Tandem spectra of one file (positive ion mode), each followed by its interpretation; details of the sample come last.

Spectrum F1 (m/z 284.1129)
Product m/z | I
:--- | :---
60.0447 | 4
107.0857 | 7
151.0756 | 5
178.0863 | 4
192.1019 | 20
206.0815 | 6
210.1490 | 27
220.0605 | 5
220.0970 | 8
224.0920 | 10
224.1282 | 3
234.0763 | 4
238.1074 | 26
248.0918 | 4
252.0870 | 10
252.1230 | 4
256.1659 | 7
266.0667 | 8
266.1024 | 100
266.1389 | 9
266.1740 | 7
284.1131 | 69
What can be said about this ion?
Likely formula C13H17NO6 ([M+H]+, ion C13H18NO6+). Confidence 0.86. RT 8.3 min.
Peak assignments: 284.1131 = precursor; 266.1024 = C13H16NO5+ (H2O lost); 252.0870 = C12H14NO5+ (CH4O lost); 248.0918 = C13H14NO4+ (2 H2O lost); 238.1074 = C12H16NO4+ (CH2O2 lost); 224.0920 = C11H14NO4+ (C2H4O2 lost); 220.0970 = C12H14NO3+ (CH2O2 + H2O lost); 220.0605 = C11H10NO4+ (C2H8O2 lost); 206.0815 = C11H12NO3+ (C2H6O3 lost); 192.1019 = C11H14NO2+ (C2H4O4 lost); 151.0756 = C9H11O2+; 107.0857 = C8H11+; 60.0447 = C2H6NO+

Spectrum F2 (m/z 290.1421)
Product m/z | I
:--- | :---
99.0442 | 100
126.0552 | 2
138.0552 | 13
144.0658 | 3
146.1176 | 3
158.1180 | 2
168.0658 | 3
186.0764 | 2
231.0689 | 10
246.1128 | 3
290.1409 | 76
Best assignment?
Composition C13H24NO4S+; not identified further. Confidence 0.95. RT 8.1 min.
Peak assignments: 290.1409 = precursor; 231.0689 = C10H15O4S+ (C3H9N lost); 138.0552 = C7H8NO2+; 99.0442 = C5H7O2+

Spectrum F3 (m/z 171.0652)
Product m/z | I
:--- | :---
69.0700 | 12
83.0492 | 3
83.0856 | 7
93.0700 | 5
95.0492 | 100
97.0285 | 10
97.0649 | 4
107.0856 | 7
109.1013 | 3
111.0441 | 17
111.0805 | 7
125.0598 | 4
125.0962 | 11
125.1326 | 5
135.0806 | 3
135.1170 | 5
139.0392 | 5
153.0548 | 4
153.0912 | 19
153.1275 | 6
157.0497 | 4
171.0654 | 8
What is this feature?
Likely formula C8H10O4 ([M+H]+, ion C8H11O4+). Confidence 0.85. RT 8.5 min.
Peak assignments: 171.0654 = precursor; 153.0548 = C8H9O3+ (H2O lost); 139.0392 = C7H7O3+ (CH4O lost); 125.0598 = C7H9O2+ (CH2O2 lost); 111.0441 = C6H7O2+ (C2H4O2 lost); 97.0649 = C6H9O+ (C2H2O3 lost); 97.0285 = C5H5O2+ (C3H6O2 lost); 95.0492 = C6H7O+ (C2H4O3 lost); 93.0700 = C7H9+ (CH2O4 lost); 83.0856 = C6H11+ (C2O4 lost); 69.0700 = C5H9+

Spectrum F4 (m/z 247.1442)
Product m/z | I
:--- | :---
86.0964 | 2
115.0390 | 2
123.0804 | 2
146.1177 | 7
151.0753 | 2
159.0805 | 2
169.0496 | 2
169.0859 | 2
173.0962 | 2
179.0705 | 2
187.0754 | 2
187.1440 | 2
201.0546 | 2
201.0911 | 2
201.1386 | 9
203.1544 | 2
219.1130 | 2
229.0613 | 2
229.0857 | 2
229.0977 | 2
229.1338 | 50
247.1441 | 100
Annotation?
Composition C14H19N2O2+; not identified further. Confidence 0.99. RT 8.4 min.
Peak assignments: 247.1441 = precursor; 229.1338 = C14H17N2O+ (H2O lost); 201.1386 = C13H17N2+ (CH2O2 lost); 201.0911 = C13H13O2+ (CH6N2 lost); 151.0753 = C9H11O2+ (C5H8N2 lost); 86.0964 = C5H12N+

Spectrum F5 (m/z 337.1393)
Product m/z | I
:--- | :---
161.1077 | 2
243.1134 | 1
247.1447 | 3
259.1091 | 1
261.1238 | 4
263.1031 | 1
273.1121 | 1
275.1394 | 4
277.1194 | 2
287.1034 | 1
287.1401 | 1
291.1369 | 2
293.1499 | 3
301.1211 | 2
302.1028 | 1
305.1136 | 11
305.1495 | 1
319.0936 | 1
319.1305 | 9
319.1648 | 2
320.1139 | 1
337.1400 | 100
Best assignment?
Composition C16H21N2O6+; not identified further. Confidence 1.00. RT 8.1 min.
Peak assignments: 337.1400 = precursor; 320.1139 = C16H18NO6+ (NH3 lost); 305.1136 = C15H17N2O5+ (CH4O lost); 302.1028 = C16H16NO5+ (H2O + NH3 lost); 293.1499 = C15H21N2O4+ (CO2 lost); 287.1034 = C15H15N2O4+ (CH6O2 lost); 277.1194 = C14H17N2O4+ (C2H4O2 lost); 275.1394 = C15H19N2O3+ (CH2O3 lost); 263.1031 = C13H15N2O4+ (C3H6O2 lost); 261.1238 = C14H17N2O3+ (C2H4O3 lost); 247.1447 = C14H19N2O2+ (C2H2O4 lost); 243.1134 = C14H15N2O2+ (C2H6O4 lost); 161.1077 = C10H13N2+

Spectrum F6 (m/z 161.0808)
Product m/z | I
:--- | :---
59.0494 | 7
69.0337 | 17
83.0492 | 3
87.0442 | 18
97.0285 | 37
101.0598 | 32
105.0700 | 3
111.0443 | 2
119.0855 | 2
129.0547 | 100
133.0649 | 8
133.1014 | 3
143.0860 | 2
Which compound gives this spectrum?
Likely formula C7H12O4 ([M+H]+, ion C7H13O4+). Confidence 0.91. RT 8.4 min.
Peak assignments: 129.0547 = C6H9O3+ (CH4O lost); 101.0598 = C5H9O2+ (C2H4O2 lost); 97.0285 = C5H5O2+ (C2H8O2 lost); 87.0442 = C4H7O2+ (C3H6O2 lost); 69.0337 = C4H5O+ (C3H8O3 lost); 59.0494 = C3H7O+

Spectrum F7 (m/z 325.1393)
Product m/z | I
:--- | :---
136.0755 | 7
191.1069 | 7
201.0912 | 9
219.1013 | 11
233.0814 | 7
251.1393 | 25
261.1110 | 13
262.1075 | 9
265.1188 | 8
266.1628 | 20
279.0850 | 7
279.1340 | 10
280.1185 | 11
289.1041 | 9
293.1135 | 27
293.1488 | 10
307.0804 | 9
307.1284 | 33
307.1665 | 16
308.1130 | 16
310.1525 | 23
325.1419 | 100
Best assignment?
Composition C15H21N2O6+; not identified further. Confidence 0.94. RT 8.5 min.
Peak assignments: 325.1419 = precursor; 308.1130 = C15H18NO6+ (NH3 lost); 307.1284 = C15H19N2O5+ (H2O lost); 293.1135 = C14H17N2O5+ (CH4O lost); 280.1185 = C14H18NO5+ (CH3NO lost); 279.1340 = C14H19N2O4+ (CH2O2 lost); 265.1188 = C13H17N2O4+ (C2H4O2 lost); 262.1075 = C14H16NO4+ (CH5NO2 lost); 251.1393 = C13H19N2O3+ (C2H2O3 lost); 233.0814 = C13H13O4+ (C2H8N2O2 lost); 219.1013 = C13H15O3+; 201.0912 = C13H13O2+; 191.1069 = C12H15O2+; 136.0755 = C8H10NO+

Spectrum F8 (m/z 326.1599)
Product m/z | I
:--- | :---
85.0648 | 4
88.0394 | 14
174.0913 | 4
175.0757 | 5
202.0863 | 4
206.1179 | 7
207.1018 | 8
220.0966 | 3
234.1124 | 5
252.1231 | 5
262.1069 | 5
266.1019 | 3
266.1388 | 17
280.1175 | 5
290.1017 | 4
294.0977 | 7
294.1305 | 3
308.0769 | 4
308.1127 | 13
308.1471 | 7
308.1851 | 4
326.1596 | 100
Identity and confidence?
Composition C16H24NO6+; not identified further. Confidence 0.99. RT 8.5 min.
Peak assignments: 326.1596 = precursor; 280.1175 = C14H18NO5+ (C2H6O lost); 266.1388 = C14H20NO4+ (C2H4O2 lost); 266.1019 = C13H16NO5+ (C3H8O lost); 262.1069 = C14H16NO4+ (C2H8O2 lost); 252.1231 = C13H18NO4+ (C3H6O2 lost); 234.1124 = C13H16NO3+ (C3H8O3 lost); 220.0966 = C12H14NO3+; 207.1018 = C12H15O3+; 206.1179 = C12H16NO2+; 175.0757 = C11H11O2+; 174.0913 = C11H12NO+; 88.0394 = C3H6NO2+; 85.0648 = C5H9O+

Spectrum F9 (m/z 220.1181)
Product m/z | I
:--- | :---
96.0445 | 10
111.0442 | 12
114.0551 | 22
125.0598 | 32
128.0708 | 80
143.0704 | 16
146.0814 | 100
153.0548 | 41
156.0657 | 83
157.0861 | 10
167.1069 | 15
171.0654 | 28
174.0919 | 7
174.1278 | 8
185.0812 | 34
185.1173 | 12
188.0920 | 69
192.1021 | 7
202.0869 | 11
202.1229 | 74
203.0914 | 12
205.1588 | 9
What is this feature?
Composition C9H18NO5+; not identified further. Confidence 1.00. RT 8.1 min.
Peak assignments: 203.0914 = C9H15O5+ (NH3 lost); 188.0920 = C8H14NO4+ (CH4O lost); 185.0812 = C9H13O4+ (H2O + NH3 lost); 171.0654 = C8H11O4+ (CH7NO lost); 157.0861 = C8H13O3+ (CH5NO2 lost); 156.0657 = C7H10NO3+ (C2H8O2 lost); 153.0548 = C8H9O3+ (CH9NO2 lost); 146.0814 = C6H12NO3+ (C3H6O2 lost); 143.0704 = C7H11O3+ (C2H7NO2 lost); 128.0708 = C6H10NO2+ (C3H8O3 lost); 125.0598 = C7H9O2+ (C2H9NO3 lost); 114.0551 = C5H8NO2+; 111.0442 = C6H7O2+; 96.0445 = C5H6NO+

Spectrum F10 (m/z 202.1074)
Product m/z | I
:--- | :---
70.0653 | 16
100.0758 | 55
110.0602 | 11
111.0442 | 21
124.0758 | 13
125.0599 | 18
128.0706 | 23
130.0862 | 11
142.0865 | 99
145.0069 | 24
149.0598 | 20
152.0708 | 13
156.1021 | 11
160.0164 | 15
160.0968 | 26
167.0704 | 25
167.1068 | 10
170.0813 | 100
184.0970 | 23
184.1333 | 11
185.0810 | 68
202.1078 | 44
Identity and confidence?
Composition C9H16NO4+; not identified further. Confidence 1.00. RT 8.1 min.
Peak assignments: 202.1078 = precursor; 185.0810 = C9H13O4+ (NH3 lost); 184.0970 = C9H14NO3+ (H2O lost); 170.0813 = C8H12NO3+ (CH4O lost); 167.0704 = C9H11O3+ (H2O + NH3 lost); 160.0968 = C7H14NO3+ (C2H2O lost); 156.1021 = C8H14NO2+ (CH2O2 lost); 152.0708 = C8H10NO2+ (CH6O2 lost); 149.0598 = C9H9O2+ (2 H2O + NH3 lost); 142.0865 = C7H12NO2+ (C2H4O2 lost); 130.0862 = C6H12NO2+ (C3H4O2 lost); 128.0706 = C6H10NO2+ (C3H6O2 lost); 125.0599 = C7H9O2+ (C2H7NO2 lost); 124.0758 = C7H10NO+ (C2H6O3 lost); 111.0442 = C6H7O2+ (C3H9NO2 lost); 110.0602 = C6H8NO+ (C3H8O3 lost); 100.0758 = C5H10NO+; 70.0653 = C4H8N+

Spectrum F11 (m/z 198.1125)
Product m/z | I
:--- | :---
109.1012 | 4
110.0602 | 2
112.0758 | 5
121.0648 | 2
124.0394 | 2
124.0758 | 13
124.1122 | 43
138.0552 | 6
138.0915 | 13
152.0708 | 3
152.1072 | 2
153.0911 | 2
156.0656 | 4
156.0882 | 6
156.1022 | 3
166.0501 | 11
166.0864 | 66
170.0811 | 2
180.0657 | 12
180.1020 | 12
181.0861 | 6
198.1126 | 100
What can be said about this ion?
Composition C10H16NO3+; not identified further. Confidence 1.00. RT 8.3 min.
Peak assignments: 198.1126 = precursor; 181.0861 = C10H13O3+ (NH3 lost); 180.1020 = C10H14NO2+ (H2O lost); 166.0864 = C9H12NO2+ (CH4O lost); 156.1022 = C8H14NO2+ (C2H2O lost); 156.0656 = C7H10NO3+ (C3H6 lost); 152.0708 = C8H10NO2+ (C2H6O lost); 138.0915 = C8H12NO+ (C2H4O2 lost); 138.0552 = C7H8NO2+ (C3H8O lost); 124.1122 = C8H14N+ (C2H2O3 lost); 124.0758 = C7H10NO+ (C3H6O2 lost); 112.0758 = C6H10NO+ (C4H6O2 lost); 109.1012 = C8H13+ (C2H3NO3 lost)

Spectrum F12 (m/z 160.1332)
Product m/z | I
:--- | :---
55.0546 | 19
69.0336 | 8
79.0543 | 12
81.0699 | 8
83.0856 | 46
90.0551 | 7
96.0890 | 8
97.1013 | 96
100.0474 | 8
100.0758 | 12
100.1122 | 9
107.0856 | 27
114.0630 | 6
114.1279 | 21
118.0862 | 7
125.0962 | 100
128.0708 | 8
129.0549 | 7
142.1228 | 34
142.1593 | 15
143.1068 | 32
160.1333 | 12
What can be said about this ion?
Composition C8H18NO2+; not identified further. Confidence 1.00. RT 8.4 min.
Peak assignments: 160.1333 = precursor; 143.1068 = C8H15O2+ (NH3 lost); 142.1228 = C8H16NO+ (H2O lost); 125.0962 = C8H13O+ (H2O + NH3 lost); 118.0862 = C5H12NO2+ (C3H6 lost); 114.1279 = C7H16N+ (CH2O2 lost); 107.0856 = C8H11+ (2 H2O + NH3 lost); 100.1122 = C6H14N+ (C2H4O2 lost); 100.0758 = C5H10NO+ (C3H8O lost); 97.1013 = C7H13+ (CH5NO2 lost); 90.0551 = C3H8NO2+ (C5H10 lost); 83.0856 = C6H11+ (C2H7NO2 lost); 81.0699 = C6H9+ (C2H9NO2 lost); 79.0543 = C6H7+ (C2H11NO2 lost); 69.0336 = C4H5O+ (C4H13NO lost); 55.0546 = C4H7+

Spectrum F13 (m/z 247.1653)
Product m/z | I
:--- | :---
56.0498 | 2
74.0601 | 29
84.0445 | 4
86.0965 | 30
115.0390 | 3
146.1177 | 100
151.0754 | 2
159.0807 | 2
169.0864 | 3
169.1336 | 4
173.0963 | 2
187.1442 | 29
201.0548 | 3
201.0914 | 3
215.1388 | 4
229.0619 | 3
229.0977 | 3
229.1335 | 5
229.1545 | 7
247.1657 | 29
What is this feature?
Composition C11H23N2O4+; not identified further. Likely class: Carboxylic acids and derivatives. Confidence 1.00. RT 8.3 min.
Peak assignments: 247.1657 = precursor; 229.1545 = C11H21N2O3+ (H2O lost); 215.1388 = C10H19N2O3+ (CH4O lost); 187.1442 = C9H19N2O2+ (C2H4O2 lost); 146.1177 = C7H16NO2+; 86.0965 = C5H12N+; 74.0601 = C3H8NO+

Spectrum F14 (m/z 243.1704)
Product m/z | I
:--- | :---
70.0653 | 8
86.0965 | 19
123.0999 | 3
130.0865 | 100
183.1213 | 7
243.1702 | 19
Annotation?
Likely formula C12H22N2O3 ([M+H]+, ion C12H23N2O3+). Likely class: Carboxylic acids and derivatives. Confidence 0.97. RT 8.3 min.
Peak assignments: 243.1702 = precursor; 130.0865 = C6H12NO2+; 86.0965 = C5H12N+; 70.0653 = C4H8N+
Chance of each structure for C12H22N2O3 [M+H]+: CCC(C)C(N)C(=O)N1CCCC1C(=O)OC (in silico) 0.13; something else 0.87

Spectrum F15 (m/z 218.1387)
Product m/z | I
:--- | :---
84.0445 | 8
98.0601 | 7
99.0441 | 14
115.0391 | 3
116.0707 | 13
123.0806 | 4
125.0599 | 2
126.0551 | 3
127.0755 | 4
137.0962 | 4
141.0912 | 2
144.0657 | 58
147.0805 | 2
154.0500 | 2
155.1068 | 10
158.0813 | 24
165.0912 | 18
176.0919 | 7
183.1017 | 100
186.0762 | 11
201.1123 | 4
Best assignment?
Composition C10H20NO4+; not identified further. Confidence 1.00. RT 8.5 min.
Peak assignments: 201.1123 = C10H17O4+ (NH3 lost); 183.1017 = C10H15O3+ (H2O + NH3 lost); 176.0919 = C7H14NO4+ (C3H6 lost); 165.0912 = C10H13O2+ (2 H2O + NH3 lost); 158.0813 = C7H12NO3+ (C3H8O lost); 155.1068 = C9H15O2+ (CH5NO2 lost); 137.0962 = C9H13O+ (CH7NO3 lost); 127.0755 = C7H11O2+ (C3H9NO2 lost); 123.0806 = C8H11O+ (C2H9NO3 lost); 99.0441 = C5H7O2+

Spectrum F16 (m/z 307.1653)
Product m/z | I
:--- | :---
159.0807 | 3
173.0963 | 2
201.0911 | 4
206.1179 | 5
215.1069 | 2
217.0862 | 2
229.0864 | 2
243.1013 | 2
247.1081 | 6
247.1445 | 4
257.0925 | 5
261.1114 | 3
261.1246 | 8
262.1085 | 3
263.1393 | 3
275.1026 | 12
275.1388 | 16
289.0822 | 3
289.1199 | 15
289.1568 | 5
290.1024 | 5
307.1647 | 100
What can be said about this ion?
Composition C16H23N2O4+; not identified further. This ion alone may not settle the call. Confidence 0.96. RT 8.2 min.
Peak assignments: 307.1647 = precursor; 275.1388 = C15H19N2O3+ (CH4O lost); 263.1393 = C14H19N2O3+ (C2H4O lost); 262.1085 = C14H16NO4+ (C2H7N lost); 261.1246 = C14H17N2O3+ (C2H6O lost); 247.1445 = C14H19N2O2+ (C2H4O2 lost); 247.1081 = C13H15N2O3+ (C3H8O lost); 243.1013 = C15H15O3+ (CH8N2O lost); 229.0864 = C14H13O3+ (C2H10N2O lost); 217.0862 = C13H13O3+ (C3H10N2O lost); 215.1069 = C14H15O2+ (C2H8N2O2 lost); 206.1179 = C12H16NO2+; 201.0911 = C13H13O2+; 173.0963 = C12H13O+; 159.0807 = C11H11O+

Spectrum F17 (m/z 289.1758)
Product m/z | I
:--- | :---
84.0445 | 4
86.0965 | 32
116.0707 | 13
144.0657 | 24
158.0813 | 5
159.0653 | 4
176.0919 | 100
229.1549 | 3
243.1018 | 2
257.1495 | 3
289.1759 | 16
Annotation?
Likely formula C13H24N2O5 ([M+H]+, ion C13H25N2O5+). Likely class: Carboxylic acids and derivatives. Confidence 0.99. RT 8.4 min.
Peak assignments: 289.1759 = precursor; 176.0919 = C7H14NO4+; 159.0653 = C7H11O4+; 158.0813 = C7H12NO3+; 144.0657 = C6H10NO3+; 116.0707 = C5H10NO2+; 86.0965 = C5H12N+; 84.0445 = C4H6NO+

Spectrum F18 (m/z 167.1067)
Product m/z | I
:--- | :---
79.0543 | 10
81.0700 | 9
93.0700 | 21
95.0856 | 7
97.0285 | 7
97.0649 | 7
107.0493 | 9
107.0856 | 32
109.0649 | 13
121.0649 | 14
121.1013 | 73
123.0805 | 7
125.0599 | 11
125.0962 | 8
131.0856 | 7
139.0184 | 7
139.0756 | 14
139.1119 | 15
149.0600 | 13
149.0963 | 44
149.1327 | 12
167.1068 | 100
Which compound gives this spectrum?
Likely formula C10H14O2 ([M+H]+, ion C10H15O2+). Confidence 0.80. RT 8.3 min.
Peak assignments: 167.1068 = precursor; 149.0963 = C10H13O+ (H2O lost); 139.1119 = C9H15O+ (CO lost); 139.0756 = C8H11O2+ (C2H4 lost); 131.0856 = C10H11+ (2 H2O lost); 125.0962 = C8H13O+ (C2H2O lost); 125.0599 = C7H9O2+ (C3H6 lost); 123.0805 = C8H11O+ (C2H4O lost); 121.1013 = C9H13+ (CH2O2 lost); 121.0649 = C8H9O+ (C2H6O lost); 109.0649 = C7H9O+ (C3H6O lost); 107.0856 = C8H11+ (C2H4O2 lost); 107.0493 = C7H7O+ (C3H8O lost); 97.0649 = C6H9O+ (C4H6O lost); 97.0285 = C5H5O2+ (C5H10 lost); 95.0856 = C7H11+ (C3H4O2 lost); 93.0700 = C7H9+ (C3H6O2 lost); 81.0700 = C6H9+ (C4H6O2 lost); 79.0543 = C6H7+ (C4H8O2 lost)

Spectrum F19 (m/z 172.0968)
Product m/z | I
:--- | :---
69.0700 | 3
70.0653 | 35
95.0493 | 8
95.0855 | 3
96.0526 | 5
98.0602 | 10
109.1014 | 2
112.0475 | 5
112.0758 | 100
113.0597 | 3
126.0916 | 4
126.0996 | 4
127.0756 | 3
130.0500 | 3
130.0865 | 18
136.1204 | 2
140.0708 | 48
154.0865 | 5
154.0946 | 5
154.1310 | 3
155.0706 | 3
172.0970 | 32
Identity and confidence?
Likely formula C8H13NO3 ([M+H]+, ion C8H14NO3+). Confidence 0.71. RT 8.3 min.
Peak assignments: 172.0970 = precursor; 154.0865 = C8H12NO2+ (H2O lost); 140.0708 = C7H10NO2+ (CH4O lost); 130.0865 = C6H12NO2+ (C2H2O lost); 112.0758 = C6H10NO+ (C2H4O2 lost); 98.0602 = C5H8NO+ (C3H6O2 lost); 95.0493 = C6H7O+ (C2H7NO2 lost); 70.0653 = C4H8N+

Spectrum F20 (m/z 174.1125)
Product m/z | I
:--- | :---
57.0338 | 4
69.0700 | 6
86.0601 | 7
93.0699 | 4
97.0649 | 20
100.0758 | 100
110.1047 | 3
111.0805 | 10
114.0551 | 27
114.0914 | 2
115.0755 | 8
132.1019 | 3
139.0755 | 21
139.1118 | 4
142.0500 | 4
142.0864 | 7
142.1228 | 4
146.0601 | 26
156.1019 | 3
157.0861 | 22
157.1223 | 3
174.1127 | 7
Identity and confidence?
Likely formula C8H15NO3 ([M+H]+, ion C8H16NO3+). Confidence 0.83. RT 8.5 min.
Peak assignments: 174.1127 = precursor; 157.0861 = C8H13O3+ (NH3 lost); 142.0864 = C7H12NO2+ (CH4O lost); 139.0755 = C8H11O2+ (H2O + NH3 lost); 115.0755 = C6H11O2+ (C2H5NO lost); 114.0551 = C5H8NO2+ (C3H8O lost); 111.0805 = C7H11O+ (CH5NO2 lost); 100.0758 = C5H10NO+ (C3H6O2 lost); 97.0649 = C6H9O+ (C2H7NO2 lost); 93.0699 = C7H9+ (CH7NO3 lost); 86.0601 = C4H8NO+ (C4H8O2 lost); 69.0700 = C5H9+

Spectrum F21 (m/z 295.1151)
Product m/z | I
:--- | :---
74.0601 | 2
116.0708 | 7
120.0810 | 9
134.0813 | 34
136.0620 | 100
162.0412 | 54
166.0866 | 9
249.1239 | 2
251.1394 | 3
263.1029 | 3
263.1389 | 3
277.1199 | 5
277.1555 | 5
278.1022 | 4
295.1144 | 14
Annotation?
Composition C11H15N6O4+; not identified further. Confidence 0.99. RT 8.2 min.
Peak assignments: 295.1144 = precursor; 162.0412 = C6H4N5O+; 136.0620 = C5H6N5+; 134.0813 = C5H12NO3+; 120.0810 = C8H10N+; 116.0708 = C5H10NO2+

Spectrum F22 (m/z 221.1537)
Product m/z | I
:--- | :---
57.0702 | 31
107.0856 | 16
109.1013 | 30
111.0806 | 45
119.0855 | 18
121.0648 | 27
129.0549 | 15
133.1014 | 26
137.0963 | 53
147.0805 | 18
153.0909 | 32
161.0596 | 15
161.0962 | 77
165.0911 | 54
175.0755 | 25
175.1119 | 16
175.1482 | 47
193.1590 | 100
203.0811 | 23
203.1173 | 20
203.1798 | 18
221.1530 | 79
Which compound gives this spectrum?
Precursor ion composition C14H21O2+; no structure assigned. RT 8.4 min.
Peak assignments: 221.1530 = precursor; 193.1590 = C13H21O+ (CO lost); 175.1482 = C13H19+ (CH2O2 lost); 175.1119 = C12H15O+ (C2H6O lost); 165.0911 = C10H13O2+ (C4H8 lost); 161.0962 = C11H13O+ (C3H8O lost); 153.0909 = C9H13O2+ (C5H8 lost); 147.0805 = C10H11O+ (C4H10O lost); 137.0963 = C9H13O+ (C5H8O lost); 133.1014 = C10H13+ (C4H8O2 lost); 121.0648 = C8H9O+; 119.0855 = C9H11+; 111.0806 = C7H11O+; 109.1013 = C8H13+; 107.0856 = C8H11+; 57.0702 = C4H9+

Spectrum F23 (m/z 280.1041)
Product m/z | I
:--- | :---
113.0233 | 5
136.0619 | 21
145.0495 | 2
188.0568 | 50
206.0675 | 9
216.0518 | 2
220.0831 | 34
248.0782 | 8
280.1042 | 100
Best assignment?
Likely formula C11H13N5O4 ([M+H]+, ion C11H14N5O4+). Likely class: Carboxylic acids and derivatives. Confidence 0.97. RT 8.5 min.
Peak assignments: 280.1042 = precursor; 248.0782 = C10H10N5O3+ (CH4O lost); 220.0831 = C9H10N5O2+ (C2H4O2 lost); 206.0675 = C8H8N5O2+ (C3H6O2 lost); 188.0568 = C8H6N5O+ (C3H8O3 lost); 136.0619 = C5H6N5+; 113.0233 = C5H5O3+
Chance of each structure for C11H13N5O4 [M+H]+: COC(=O)CC(Nc1ncnc2nc[nH]c12)C(=O)OC (in silico) 0.17; something else 0.83

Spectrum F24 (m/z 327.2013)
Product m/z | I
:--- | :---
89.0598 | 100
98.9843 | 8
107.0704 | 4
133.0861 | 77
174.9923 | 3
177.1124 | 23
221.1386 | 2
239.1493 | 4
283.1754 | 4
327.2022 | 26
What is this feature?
Composition C14H31O8+; not identified further. Confidence 1.00. RT 8.4 min.
Peak assignments: 327.2022 = precursor; 177.1124 = C8H17O4+; 133.0861 = C6H13O3+; 107.0704 = C4H11O3+; 89.0598 = C4H9O2+

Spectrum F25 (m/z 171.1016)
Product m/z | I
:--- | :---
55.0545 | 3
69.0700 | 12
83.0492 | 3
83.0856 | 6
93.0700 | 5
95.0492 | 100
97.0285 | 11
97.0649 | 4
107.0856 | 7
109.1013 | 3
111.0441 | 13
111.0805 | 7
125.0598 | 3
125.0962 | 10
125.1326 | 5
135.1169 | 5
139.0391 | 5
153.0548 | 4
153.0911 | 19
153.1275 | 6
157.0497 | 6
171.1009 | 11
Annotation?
Composition C9H15O3+; not identified further. Confidence 1.00. RT 8.5 min.
Peak assignments: 171.1009 = precursor; 153.0911 = C9H13O2+ (H2O lost); 125.0962 = C8H13O+ (CH2O2 lost); 111.0805 = C7H11O+ (C2H4O2 lost); 111.0441 = C6H7O2+ (C3H8O lost); 107.0856 = C8H11+ (CH2O2 + H2O lost); 97.0285 = C5H5O2+ (C4H10O lost); 95.0492 = C6H7O+ (C3H8O2 lost); 93.0700 = C7H9+ (C2H6O3 lost); 83.0856 = C6H11+ (C3H4O3 lost); 69.0700 = C5H9+

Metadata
Source given for the study: environmental samples
Preparation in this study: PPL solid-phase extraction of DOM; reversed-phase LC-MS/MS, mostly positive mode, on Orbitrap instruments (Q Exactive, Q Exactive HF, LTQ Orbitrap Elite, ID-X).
This injection: material: algae extract 45% in marine DOM; method: laboratory 24; extract: PPL solid-phase extraction
Title: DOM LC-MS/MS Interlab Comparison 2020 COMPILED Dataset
Keywords: Dissolved Organic Matter, interlab comparison
